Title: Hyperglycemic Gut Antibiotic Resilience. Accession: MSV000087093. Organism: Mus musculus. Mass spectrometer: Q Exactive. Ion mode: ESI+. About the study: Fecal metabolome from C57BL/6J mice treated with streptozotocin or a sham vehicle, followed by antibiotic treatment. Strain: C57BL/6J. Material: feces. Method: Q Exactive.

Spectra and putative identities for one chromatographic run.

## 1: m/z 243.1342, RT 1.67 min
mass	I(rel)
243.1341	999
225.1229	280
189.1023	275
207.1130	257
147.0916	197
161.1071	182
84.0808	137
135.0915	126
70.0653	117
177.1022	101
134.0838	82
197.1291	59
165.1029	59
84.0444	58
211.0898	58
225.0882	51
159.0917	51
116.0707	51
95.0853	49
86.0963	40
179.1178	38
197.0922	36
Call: Ion C11H19N2O4+, likely [M+H]+ of C11H18N2O4; structure open. Likely class: Diazines. Confidence 0.96.
Fragment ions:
- 243.1341 = C11H19N2O4+ (precursor)
- 225.1229 = C11H17N2O3+
- 207.1130 = C11H15N2O2+
- 197.1291 = C10H17N2O2+
- 197.0922 = C9H13N2O3+
- 189.1023 = C11H13N2O+
- 179.1178 = C10H15N2O+
- 177.1022 = C10H13N2O+
- 165.1029 = C9H13N2O+
- 161.1071 = C10H13N2+
- 159.0917 = C10H11N2+
- 147.0916 = C9H11N2+
- 135.0915 = C8H11N2+
- 134.0838 = C8H10N2+•
- 116.0707 = C5H10NO2+
- 95.0853 = C7H11+
- 86.0963 = C5H12N+
- 84.0808 = C5H10N+
- 84.0444 = C4H6NO+
- 70.0653 = C4H8N+

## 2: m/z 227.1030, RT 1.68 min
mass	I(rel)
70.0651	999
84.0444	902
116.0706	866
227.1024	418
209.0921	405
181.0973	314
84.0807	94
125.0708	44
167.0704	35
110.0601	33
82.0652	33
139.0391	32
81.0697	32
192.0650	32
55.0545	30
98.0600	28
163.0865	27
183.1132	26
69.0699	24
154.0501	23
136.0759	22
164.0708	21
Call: PyroGlu-Pro, C10H14N2O4, [M+H]+, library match (level 2). SMILES O=C1CCC(C(=O)N2CCCC2C(=O)O)N1 A positional isomer or stereoisomer could give the same spectrum. (Carboxylic acids and derivatives).
Fragment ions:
- 227.1024 = C10H15N2O4+ (precursor)
- 209.0921 = C10H13N2O3+
- 181.0973 = C9H13N2O2+
- 125.0708 = C6H9N2O+
- 116.0706 = C5H10NO2+
- 98.0600 = C5H8NO+
- 84.0807 = C5H10N+
- 84.0444 = C4H6NO+ from *C1CCC(=O)N1
- 70.0651 = C4H8N+ pyrrolinium (proline/pyrrolidine immonium)

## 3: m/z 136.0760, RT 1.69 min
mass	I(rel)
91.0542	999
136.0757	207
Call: Composition C8H10NO+; not identified further. Likely class: Benzene and substituted derivatives. Confidence 1.00.
Fragment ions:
- 136.0757 = C8H10NO+ (precursor)
- 91.0542 = C7H7+

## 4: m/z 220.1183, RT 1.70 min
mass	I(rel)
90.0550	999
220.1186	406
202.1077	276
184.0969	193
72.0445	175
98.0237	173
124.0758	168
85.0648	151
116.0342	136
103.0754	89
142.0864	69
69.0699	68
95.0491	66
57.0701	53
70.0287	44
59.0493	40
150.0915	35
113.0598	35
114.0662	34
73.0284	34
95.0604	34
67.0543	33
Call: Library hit: pantothenic acid; C9H17NO5; [M+H]+; C(=O)(NCCC(=O)O)C(O)C(C)(C)CO. A positional isomer or stereoisomer could give the same spectrum.
Fragment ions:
- 220.1186 = C9H18NO5+ (precursor)
- 202.1077 = C9H16NO4+
- 184.0969 = C9H14NO3+
- 142.0864 = C7H12NO2+
- 124.0758 = C7H10NO+
- 116.0342 = C4H6NO3+ from *C(=O)NCCC(=O)O
- 113.0598 = C6H9O2+
- 103.0754 = C5H11O2+ from *C(O)C(C)(C)CO
- 98.0237 = C4H4NO2+
- 95.0491 = C6H7O+
- 90.0550 = C3H8NO2+
- 85.0648 = C5H9O+
- 73.0284 = C3H5O2+
- 72.0445 = C3H6NO+
- 70.0287 = C3H4NO+
- 69.0699 = C5H9+
- 67.0543 = C5H7+
- 59.0493 = C3H7O+
- 57.0701 = C4H9+

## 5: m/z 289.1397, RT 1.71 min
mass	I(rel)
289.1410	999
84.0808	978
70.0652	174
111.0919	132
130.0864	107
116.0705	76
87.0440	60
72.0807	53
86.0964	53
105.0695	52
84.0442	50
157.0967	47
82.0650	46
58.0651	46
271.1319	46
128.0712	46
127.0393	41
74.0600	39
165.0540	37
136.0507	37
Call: Ion C12H21N2O6+, likely [M+H]+ of C12H20N2O6; structure open. Likely class: Carboxylic acids and derivatives. Confidence 0.72.
Fragment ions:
- 289.1410 = C12H21N2O6+ (precursor)
- 157.0967 = C7H13N2O2+
- 130.0864 = C6H12NO2+
- 128.0712 = C6H10NO2+
- 127.0393 = C6H7O3+
- 116.0705 = C5H10NO2+
- 111.0919 = C6H11N2+
- 105.0695 = C8H9+
- 87.0440 = C4H7O2+
- 86.0964 = C5H12N+
- 84.0808 = C5H10N+
- 84.0442 = C4H6NO+
- 82.0650 = C5H8N+
- 72.0807 = C4H10N+
- 70.0652 = C4H8N+
- 58.0651 = C3H8N+
Ranked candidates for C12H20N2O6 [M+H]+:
- 0.09 NCCCCC(NC(=O)CCCC(=O)C(=O)O)C(=O)O (in silico)
- 0.03 CC(=O)NCCCC(NC(=O)CCCC(=O)O)C(=O)O (in silico)
- 0.88 something else

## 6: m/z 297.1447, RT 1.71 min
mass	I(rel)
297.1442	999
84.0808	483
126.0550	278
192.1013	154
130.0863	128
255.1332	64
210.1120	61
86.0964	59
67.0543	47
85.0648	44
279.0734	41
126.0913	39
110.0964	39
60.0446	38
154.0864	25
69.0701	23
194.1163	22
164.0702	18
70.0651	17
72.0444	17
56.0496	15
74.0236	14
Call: Ion C14H21N2O5+, likely [M+H]+ of C14H20N2O5; structure open. Likely class: Carboxylic acids and derivatives. Confidence 0.95.
Fragment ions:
- 297.1442 = C14H21N2O5+ (precursor)
- 255.1332 = C12H19N2O4+
- 210.1120 = C11H16NO3+
- 192.1013 = C11H14NO2+
- 154.0864 = C8H12NO2+
- 130.0863 = C6H12NO2+
- 126.0913 = C7H12NO+
- 126.0550 = C6H8NO2+
- 110.0964 = C7H12N+
- 86.0964 = C5H12N+
- 85.0648 = C5H9O+
- 84.0808 = C5H10N+
- 69.0701 = C5H9+
- 67.0543 = C5H7+
- 60.0446 = C2H6NO+
Ranked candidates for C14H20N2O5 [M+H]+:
- 0.10 CC(=O)NC(CCCCn1cc(O)c(=O)cc1C)C(=O)O (in silico)
- 0.07 CC(=O)NC(CCCCn1ccc(=O)c(O)c1C)C(=O)O (in silico)
- 0.83 something else

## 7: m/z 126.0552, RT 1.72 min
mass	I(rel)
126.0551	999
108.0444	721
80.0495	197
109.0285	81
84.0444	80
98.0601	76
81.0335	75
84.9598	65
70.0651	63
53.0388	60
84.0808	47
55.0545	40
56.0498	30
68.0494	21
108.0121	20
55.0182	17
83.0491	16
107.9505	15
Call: Composition C6H8NO2+; not identified further. Confidence 1.00.
Fragment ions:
- 126.0551 = C6H8NO2+ (precursor)
- 109.0285 = C6H5O2+
- 108.0444 = C6H6NO+
- 98.0601 = C5H8NO+
- 84.0444 = C4H6NO+
- 81.0335 = C5H5O+
- 80.0495 = C5H6N+
- 70.0651 = C4H8N+
- 56.0498 = C3H6N+
- 55.0545 = C4H7+
- 53.0388 = C4H5+

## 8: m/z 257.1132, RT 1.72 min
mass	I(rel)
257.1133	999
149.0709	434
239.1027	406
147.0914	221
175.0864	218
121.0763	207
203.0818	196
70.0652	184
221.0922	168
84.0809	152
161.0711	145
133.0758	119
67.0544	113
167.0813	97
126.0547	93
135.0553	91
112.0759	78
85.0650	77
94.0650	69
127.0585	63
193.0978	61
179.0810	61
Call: Ion C11H17N2O5+, likely [M+H]+ of C11H16N2O5; structure open. Confidence 0.96.
Fragment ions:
- 257.1133 = C11H17N2O5+ (precursor)
- 239.1027 = C11H15N2O4+
- 221.0922 = C11H13N2O3+
- 203.0818 = C11H11N2O2+
- 193.0978 = C10H13N2O2+
- 179.0810 = C9H11N2O2+
- 175.0864 = C10H11N2O+
- 167.0813 = C8H11N2O2+
- 161.0711 = C9H9N2O+
- 149.0709 = C8H9N2O+
- 147.0914 = C9H11N2+
- 135.0553 = C7H7N2O+
- 133.0758 = C8H9N2+
- 126.0547 = C6H8NO2+
- 121.0763 = C7H9N2+
- 112.0759 = C6H10NO+
- 94.0650 = C6H8N+
- 85.0650 = C5H9O+
- 84.0809 = C5H10N+
- 70.0652 = C4H8N+
- 67.0544 = C5H7+

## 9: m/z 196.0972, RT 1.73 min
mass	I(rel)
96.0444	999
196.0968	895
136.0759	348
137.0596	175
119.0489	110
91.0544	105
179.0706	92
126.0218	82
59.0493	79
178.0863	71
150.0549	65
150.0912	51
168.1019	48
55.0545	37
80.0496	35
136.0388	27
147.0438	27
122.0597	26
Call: Composition C10H14NO3+; not identified further. Confidence 0.99.
Fragment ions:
- 196.0968 = C10H14NO3+ (precursor)
- 179.0706 = C10H11O3+
- 178.0863 = C10H12NO2+
- 168.1019 = C9H14NO2+
- 150.0912 = C9H12NO+
- 150.0549 = C8H8NO2+
- 137.0596 = C8H9O2+
- 136.0759 = C8H10NO+
- 119.0489 = C8H7O+
- 96.0444 = C5H6NO+
- 91.0544 = C7H7+
- 59.0493 = C3H7O+

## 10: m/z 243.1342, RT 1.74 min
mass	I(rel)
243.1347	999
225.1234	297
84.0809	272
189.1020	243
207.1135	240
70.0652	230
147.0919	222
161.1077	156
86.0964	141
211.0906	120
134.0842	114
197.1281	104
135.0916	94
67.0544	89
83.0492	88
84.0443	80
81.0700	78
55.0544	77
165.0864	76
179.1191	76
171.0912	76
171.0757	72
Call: Ion C11H19N2O4+, likely [M+H]+ of C11H18N2O4; structure open. Confidence 0.80.
Fragment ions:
- 243.1347 = C11H19N2O4+ (precursor)
- 225.1234 = C11H17N2O3+
- 207.1135 = C11H15N2O2+
- 197.1281 = C10H17N2O2+
- 189.1020 = C11H13N2O+
- 171.0912 = C11H11N2+
- 171.0757 = C7H11N2O3+
- 165.0864 = C5H13N2O4+
- 161.1077 = C10H13N2+
- 147.0919 = C9H11N2+
- 135.0916 = C8H11N2+
- 134.0842 = C8H10N2+•
- 86.0964 = C5H12N+
- 84.0809 = C5H10N+
- 84.0443 = C4H6NO+
- 83.0492 = C5H7O+
- 81.0700 = C6H9+
- 70.0652 = C4H8N+
- 67.0544 = C5H7+
- 55.0544 = C4H7+

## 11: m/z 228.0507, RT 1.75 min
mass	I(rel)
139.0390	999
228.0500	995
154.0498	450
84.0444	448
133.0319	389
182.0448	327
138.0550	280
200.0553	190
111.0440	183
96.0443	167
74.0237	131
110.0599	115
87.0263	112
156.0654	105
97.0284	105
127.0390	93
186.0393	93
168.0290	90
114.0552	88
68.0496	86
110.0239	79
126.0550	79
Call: Ion formula probably C9H10NO6+. Confidence 0.76.
Fragment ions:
- 228.0500 = C9H10NO6+ (precursor)
- 200.0553 = C8H10NO5+
- 186.0393 = C7H8NO5+
- 182.0448 = C8H8NO4+
- 168.0290 = C7H6NO4+
- 156.0654 = C7H10NO3+
- 154.0498 = C7H8NO3+
- 139.0390 = C7H7O3+
- 138.0550 = C7H8NO2+
- 127.0390 = C6H7O3+
- 126.0550 = C6H8NO2+
- 114.0552 = C5H8NO2+
- 111.0440 = C6H7O2+
- 110.0599 = C6H8NO+
- 110.0239 = C5H4NO2+
- 97.0284 = C5H5O2+
- 96.0443 = C5H6NO+
- 84.0444 = C4H6NO+
- 74.0237 = C2H4NO2+
- 68.0496 = C4H6N+

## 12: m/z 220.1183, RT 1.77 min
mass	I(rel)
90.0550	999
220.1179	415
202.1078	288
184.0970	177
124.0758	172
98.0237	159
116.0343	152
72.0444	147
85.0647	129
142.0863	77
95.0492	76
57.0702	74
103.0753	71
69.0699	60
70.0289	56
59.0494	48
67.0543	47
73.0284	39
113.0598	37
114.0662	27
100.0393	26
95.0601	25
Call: Putatively pantothenic acid (C9H17NO5, [M+H]+): OC(C(=O)NCCC(=O)O)C(C)(C)CO.
Fragment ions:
- 220.1179 = C9H18NO5+ (precursor)
- 202.1078 = C9H16NO4+
- 184.0970 = C9H14NO3+
- 142.0863 = C7H12NO2+
- 124.0758 = C7H10NO+
- 116.0343 = C4H6NO3+ from *C(=O)NCCC(=O)O
- 113.0598 = C6H9O2+
- 103.0753 = C5H11O2+ from *C(O)C(C)(C)CO
- 100.0393 = C4H6NO2+
- 98.0237 = C4H4NO2+
- 95.0492 = C6H7O+
- 90.0550 = C3H8NO2+
- 85.0647 = C5H9O+
- 73.0284 = C3H5O2+
- 72.0444 = C3H6NO+
- 70.0289 = C3H4NO+
- 69.0699 = C5H9+
- 67.0543 = C5H7+
- 59.0494 = C3H7O+
- 57.0702 = C4H9+

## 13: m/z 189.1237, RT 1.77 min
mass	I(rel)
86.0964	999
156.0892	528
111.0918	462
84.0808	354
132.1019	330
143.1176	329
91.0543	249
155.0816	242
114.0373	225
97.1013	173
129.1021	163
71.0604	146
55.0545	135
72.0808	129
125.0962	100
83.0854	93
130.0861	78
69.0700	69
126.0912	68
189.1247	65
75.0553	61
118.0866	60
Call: Ion C8H17N2O3+, likely [M+H]+ of C8H16N2O3; structure open. Confidence 0.94.
Fragment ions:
- 189.1247 = C8H17N2O3+ (precursor)
- 155.0816 = C7H11N2O2+
- 143.1176 = C7H15N2O+
- 132.1019 = C6H14NO2+
- 130.0861 = C6H12NO2+
- 129.1021 = C6H13N2O+
- 126.0912 = C7H12NO+
- 118.0866 = C5H12NO2+
- 111.0918 = C6H11N2+
- 97.1013 = C7H13+
- 91.0543 = C7H7+
- 86.0964 = C5H12N+
- 84.0808 = C5H10N+
- 83.0854 = C6H11+
- 75.0553 = C2H7N2O+
- 72.0808 = C4H10N+
- 71.0604 = C3H7N2+
- 69.0700 = C5H9+
- 55.0545 = C4H7+
Ranked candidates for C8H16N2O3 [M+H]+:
- 0.30 Gly-Leu, CC(C)CC(NC(=O)CN)C(=O)O
- 0.05 Gly-Ile, CCC(C)C(NC(=O)CN)C(=O)O
- 0.65 something else

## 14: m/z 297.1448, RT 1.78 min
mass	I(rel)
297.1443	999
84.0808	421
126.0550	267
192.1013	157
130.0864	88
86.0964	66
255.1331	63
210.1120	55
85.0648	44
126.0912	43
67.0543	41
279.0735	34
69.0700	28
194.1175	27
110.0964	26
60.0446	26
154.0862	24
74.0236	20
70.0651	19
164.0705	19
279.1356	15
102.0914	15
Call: Ion C14H21N2O5+, likely [M+H]+ of C14H20N2O5; structure open. Likely class: Carboxylic acids and derivatives. Confidence 0.95.
Fragment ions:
- 297.1443 = C14H21N2O5+ (precursor)
- 255.1331 = C12H19N2O4+
- 210.1120 = C11H16NO3+
- 194.1175 = C11H16NO2+
- 192.1013 = C11H14NO2+
- 164.0705 = C9H10NO2+
- 154.0862 = C8H12NO2+
- 130.0864 = C6H12NO2+
- 126.0912 = C7H12NO+
- 126.0550 = C6H8NO2+
- 110.0964 = C7H12N+
- 86.0964 = C5H12N+
- 85.0648 = C5H9O+
- 84.0808 = C5H10N+
- 74.0236 = C2H4NO2+
- 70.0651 = C4H8N+
- 69.0700 = C5H9+
- 67.0543 = C5H7+
- 60.0446 = C2H6NO+
Ranked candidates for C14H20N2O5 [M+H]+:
- 0.10 CC(=O)NC(CCCCn1cc(O)c(=O)cc1C)C(=O)O (in silico)
- 0.07 CC(=O)NC(CCCCn1ccc(=O)c(O)c1C)C(=O)O (in silico)
- 0.83 something else

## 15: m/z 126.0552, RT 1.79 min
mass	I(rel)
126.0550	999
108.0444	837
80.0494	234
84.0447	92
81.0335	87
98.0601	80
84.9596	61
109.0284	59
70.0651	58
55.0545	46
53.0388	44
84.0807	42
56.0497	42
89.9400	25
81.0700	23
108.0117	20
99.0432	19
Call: Composition C6H8NO2+; not identified further. Confidence 1.00.
Fragment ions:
- 126.0550 = C6H8NO2+ (precursor)
- 109.0284 = C6H5O2+
- 108.0444 = C6H6NO+
- 98.0601 = C5H8NO+
- 84.0447 = C4H6NO+
- 81.0335 = C5H5O+
- 80.0494 = C5H6N+
- 70.0651 = C4H8N+
- 56.0497 = C3H6N+
- 55.0545 = C4H7+
- 53.0388 = C4H5+

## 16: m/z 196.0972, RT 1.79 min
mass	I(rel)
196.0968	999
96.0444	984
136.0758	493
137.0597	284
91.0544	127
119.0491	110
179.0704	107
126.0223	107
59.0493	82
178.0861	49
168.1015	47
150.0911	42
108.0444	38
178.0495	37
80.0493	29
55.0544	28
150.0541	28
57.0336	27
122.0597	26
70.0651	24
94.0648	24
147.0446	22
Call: Composition C10H14NO3+; not identified further. Confidence 0.99.
Fragment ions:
- 196.0968 = C10H14NO3+ (precursor)
- 179.0704 = C10H11O3+
- 178.0861 = C10H12NO2+
- 168.1015 = C9H14NO2+
- 150.0911 = C9H12NO+
- 137.0597 = C8H9O2+
- 136.0758 = C8H10NO+
- 119.0491 = C8H7O+
- 96.0444 = C5H6NO+
- 91.0544 = C7H7+
- 59.0493 = C3H7O+

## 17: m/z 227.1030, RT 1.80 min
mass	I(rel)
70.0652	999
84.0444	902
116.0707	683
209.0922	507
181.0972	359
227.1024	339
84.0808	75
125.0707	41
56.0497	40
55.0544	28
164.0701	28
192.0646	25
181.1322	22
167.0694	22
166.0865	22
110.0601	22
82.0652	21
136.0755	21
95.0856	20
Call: Level 2: PyroGlu-Pro | C10H14N2O4 | [M+H]+ | O=C1CCC(C(=O)N2CCCC2C(=O)O)N1 Regioisomers cannot be ruled out by MS2.
Fragment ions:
- 227.1024 = C10H15N2O4+ (precursor)
- 209.0922 = C10H13N2O3+
- 181.0972 = C9H13N2O2+
- 125.0707 = C6H9N2O+
- 116.0707 = C5H10NO2+
- 84.0808 = C5H10N+
- 84.0444 = C4H6NO+ from *C1CCC(=O)N1
- 70.0652 = C4H8N+ pyrrolinium (proline/pyrrolidine immonium)
- 56.0497 = C3H6N+

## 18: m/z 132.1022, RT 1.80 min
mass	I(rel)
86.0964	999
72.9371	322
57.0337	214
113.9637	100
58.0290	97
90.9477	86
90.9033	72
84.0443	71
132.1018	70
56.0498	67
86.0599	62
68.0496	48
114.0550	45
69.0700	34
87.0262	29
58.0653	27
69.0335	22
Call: Ion C6H14NO2+, likely [M+H]+ of C6H13NO2; structure open. Likely class: Carboxylic acids and derivatives. Confidence 1.00.
Fragment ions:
- 132.1018 = C6H14NO2+ (precursor)
- 86.0964 = C5H12N+
- 86.0599 = C4H8NO+
- 84.0443 = C4H6NO+
- 68.0496 = C4H6N+
- 58.0290 = C2H4NO+
- 57.0337 = C3H5O+
- 56.0498 = C3H6N+
Ranked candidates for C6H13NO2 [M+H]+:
- 0.17 Leucine, CC(C)CC(N)C(=O)O
- 0.14 Isoleucine, CCC(C)C(N)C(=O)O
- 0.69 something else

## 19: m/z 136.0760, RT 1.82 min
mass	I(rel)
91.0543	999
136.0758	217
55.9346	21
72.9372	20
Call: Composition C8H10NO+; not identified further. Likely class: Benzene and substituted derivatives. Confidence 1.00.
Fragment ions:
- 136.0758 = C8H10NO+ (precursor)
- 91.0543 = C7H7+

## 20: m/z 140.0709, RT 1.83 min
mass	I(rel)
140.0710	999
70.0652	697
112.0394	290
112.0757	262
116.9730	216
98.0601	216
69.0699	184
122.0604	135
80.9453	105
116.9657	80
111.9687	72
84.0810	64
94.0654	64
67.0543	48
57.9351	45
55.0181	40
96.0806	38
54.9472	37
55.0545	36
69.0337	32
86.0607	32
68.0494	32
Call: Composition C7H10NO2+; not identified further. Confidence 1.00.
Fragment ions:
- 140.0710 = C7H10NO2+ (precursor)
- 122.0604 = C7H8NO+
- 112.0757 = C6H10NO+
- 112.0394 = C5H6NO2+
- 98.0601 = C5H8NO+
- 96.0806 = C6H10N+
- 94.0654 = C6H8N+
- 86.0607 = C4H8NO+
- 84.0810 = C5H10N+
- 70.0652 = C4H8N+
- 69.0699 = C5H9+
- 69.0337 = C4H5O+
- 68.0494 = C4H6N+
- 67.0543 = C5H7+
- 55.0545 = C4H7+
- 55.0181 = C3H3O+

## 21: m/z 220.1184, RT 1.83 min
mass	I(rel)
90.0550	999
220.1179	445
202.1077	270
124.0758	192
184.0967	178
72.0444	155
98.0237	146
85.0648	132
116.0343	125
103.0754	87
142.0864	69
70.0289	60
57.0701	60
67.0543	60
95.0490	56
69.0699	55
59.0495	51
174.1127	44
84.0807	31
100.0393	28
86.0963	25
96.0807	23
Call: Putatively pantothenic acid (C9H17NO5, [M+H]+): CC(C)(CO)C(O)C(=O)NCCC(=O)O.
Fragment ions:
- 220.1179 = C9H18NO5+ (precursor)
- 202.1077 = C9H16NO4+
- 184.0967 = C9H14NO3+
- 174.1127 = C8H16NO3+
- 142.0864 = C7H12NO2+
- 124.0758 = C7H10NO+
- 116.0343 = C4H6NO3+ from *C(=O)NCCC(=O)O
- 103.0754 = C5H11O2+ from *C(O)C(C)(C)CO
- 100.0393 = C4H6NO2+
- 98.0237 = C4H4NO2+
- 96.0807 = C6H10N+
- 95.0490 = C6H7O+
- 90.0550 = C3H8NO2+
- 86.0963 = C5H12N+
- 85.0648 = C5H9O+
- 72.0444 = C3H6NO+
- 70.0289 = C3H4NO+
- 69.0699 = C5H9+
- 67.0543 = C5H7+
- 59.0495 = C3H7O+
- 57.0701 = C4H9+

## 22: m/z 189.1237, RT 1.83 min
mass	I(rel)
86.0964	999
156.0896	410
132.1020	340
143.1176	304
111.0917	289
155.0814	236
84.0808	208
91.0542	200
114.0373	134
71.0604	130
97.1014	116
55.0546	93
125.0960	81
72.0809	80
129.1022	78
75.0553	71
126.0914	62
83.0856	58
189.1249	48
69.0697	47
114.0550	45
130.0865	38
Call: Ion C8H17N2O3+, likely [M+H]+ of C8H16N2O3; structure open. Confidence 0.90.
Fragment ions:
- 189.1249 = C8H17N2O3+ (precursor)
- 155.0814 = C7H11N2O2+
- 143.1176 = C7H15N2O+
- 132.1020 = C6H14NO2+
- 129.1022 = C6H13N2O+
- 126.0914 = C7H12NO+
- 114.0550 = C5H8NO2+
- 111.0917 = C6H11N2+
- 97.1014 = C7H13+
- 91.0542 = C7H7+
- 86.0964 = C5H12N+
- 84.0808 = C5H10N+
- 83.0856 = C6H11+
- 75.0553 = C2H7N2O+
- 72.0809 = C4H10N+
- 71.0604 = C3H7N2+
- 69.0697 = C5H9+
- 55.0546 = C4H7+
Ranked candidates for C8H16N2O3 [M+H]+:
- 0.14 Gly-Ile, CCC(C)C(NC(=O)CN)C(=O)O
- 0.12 Gly-Leu, CC(C)CC(NC(=O)CN)C(=O)O
- 0.74 something else

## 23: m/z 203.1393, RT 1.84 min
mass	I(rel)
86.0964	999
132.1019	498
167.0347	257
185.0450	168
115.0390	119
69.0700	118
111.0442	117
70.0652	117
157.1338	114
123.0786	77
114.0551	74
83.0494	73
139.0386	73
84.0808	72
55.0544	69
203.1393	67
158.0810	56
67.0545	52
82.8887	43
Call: Ion C9H19N2O3+, likely [M+H]+ of C9H18N2O3; structure open. Likely class: Carboxylic acids and derivatives. Confidence 0.99.
Fragment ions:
- 203.1393 = C9H19N2O3+ (precursor)
- 158.0810 = C7H12NO3+
- 157.1338 = C8H17N2O+
- 132.1019 = C6H14NO2+
- 115.0390 = C5H7O3+
- 114.0551 = C5H8NO2+
- 111.0442 = C6H7O2+
- 86.0964 = C5H12N+
- 84.0808 = C5H10N+
- 83.0494 = C5H7O+
- 70.0652 = C4H8N+
- 69.0700 = C5H9+
- 67.0545 = C5H7+
- 55.0544 = C4H7+
Ranked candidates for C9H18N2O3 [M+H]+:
- 0.31 Ala-Leu, CC(C)CC(NC(=O)C(C)N)C(=O)O
- 0.08 Ala-Ile, CCC(C)C(NC(=O)C(C)N)C(=O)O
- 0.61 something else

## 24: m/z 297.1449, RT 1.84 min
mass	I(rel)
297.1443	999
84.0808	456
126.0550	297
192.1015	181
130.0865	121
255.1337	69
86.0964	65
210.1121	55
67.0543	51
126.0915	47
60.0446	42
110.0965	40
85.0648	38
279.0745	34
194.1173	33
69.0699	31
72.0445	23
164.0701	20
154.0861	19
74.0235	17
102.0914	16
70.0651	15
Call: Ion C14H21N2O5+, likely [M+H]+ of C14H20N2O5; structure open. Confidence 0.95.
Fragment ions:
- 297.1443 = C14H21N2O5+ (precursor)
- 255.1337 = C12H19N2O4+
- 210.1121 = C11H16NO3+
- 194.1173 = C11H16NO2+
- 192.1015 = C11H14NO2+
- 164.0701 = C9H10NO2+
- 154.0861 = C8H12NO2+
- 130.0865 = C6H12NO2+
- 126.0915 = C7H12NO+
- 126.0550 = C6H8NO2+
- 110.0965 = C7H12N+
- 86.0964 = C5H12N+
- 85.0648 = C5H9O+
- 84.0808 = C5H10N+
- 72.0445 = C3H6NO+
- 69.0699 = C5H9+
- 67.0543 = C5H7+
- 60.0446 = C2H6NO+
Ranked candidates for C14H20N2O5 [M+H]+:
- 0.10 CC(=O)NC(CCCCn1cc(O)c(=O)cc1C)C(=O)O (in silico)
- 0.07 CC(=O)NC(CCCCn1ccc(=O)c(O)c1C)C(=O)O (in silico)
- 0.83 something else

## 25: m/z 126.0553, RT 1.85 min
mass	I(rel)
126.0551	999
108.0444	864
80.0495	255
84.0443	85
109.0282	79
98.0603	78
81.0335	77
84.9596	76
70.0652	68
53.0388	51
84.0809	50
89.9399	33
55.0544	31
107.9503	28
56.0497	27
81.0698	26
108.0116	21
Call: Composition C6H8NO2+; not identified further. Confidence 1.00.
Fragment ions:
- 126.0551 = C6H8NO2+ (precursor)
- 109.0282 = C6H5O2+
- 108.0444 = C6H6NO+
- 98.0603 = C5H8NO+
- 84.0443 = C4H6NO+
- 81.0335 = C5H5O+
- 80.0495 = C5H6N+
- 70.0652 = C4H8N+
- 53.0388 = C4H5+
